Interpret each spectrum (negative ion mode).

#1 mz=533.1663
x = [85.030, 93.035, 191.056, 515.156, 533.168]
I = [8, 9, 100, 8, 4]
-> Fragments: 515.156 C26H27O11-, 191.056 C7H11O6-, 93.035 C6H5O-, 85.030 C4H5O2-. Tentative composition C26H29O12-. CE 27.5.

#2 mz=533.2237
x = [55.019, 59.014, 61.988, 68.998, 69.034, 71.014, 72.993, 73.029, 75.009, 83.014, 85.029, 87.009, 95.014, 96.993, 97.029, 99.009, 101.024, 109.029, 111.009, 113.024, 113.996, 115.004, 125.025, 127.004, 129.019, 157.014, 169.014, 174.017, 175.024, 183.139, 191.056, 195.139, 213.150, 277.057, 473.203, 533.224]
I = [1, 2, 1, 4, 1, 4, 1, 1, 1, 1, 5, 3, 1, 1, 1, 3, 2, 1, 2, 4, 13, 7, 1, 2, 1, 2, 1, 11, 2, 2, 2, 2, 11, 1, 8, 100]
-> Fragments: 473.203 C22H33O11-, 213.150 C12H21O3-, 115.004 C4H3O4-. Tentative composition C24H37O13-. CE 27.5.

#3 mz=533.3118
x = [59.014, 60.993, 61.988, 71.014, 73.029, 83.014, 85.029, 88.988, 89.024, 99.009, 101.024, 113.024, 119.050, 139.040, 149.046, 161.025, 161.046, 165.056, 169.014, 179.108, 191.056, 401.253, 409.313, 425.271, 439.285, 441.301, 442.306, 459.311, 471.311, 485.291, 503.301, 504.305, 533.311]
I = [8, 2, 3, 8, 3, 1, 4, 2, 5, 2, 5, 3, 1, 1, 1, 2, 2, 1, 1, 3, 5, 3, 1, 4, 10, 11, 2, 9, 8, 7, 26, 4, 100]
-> Fragments: 503.301 C29H43O7-, 441.301 C28H41O4-. The ion is C30H45O8-. CE 27.5.

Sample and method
Organism listed for the study: Nyssa sinensis
Instrument: Q Exactive
Data set: Reference metabolome of Nyssa sinensis, several tissues, redundant spectra removed
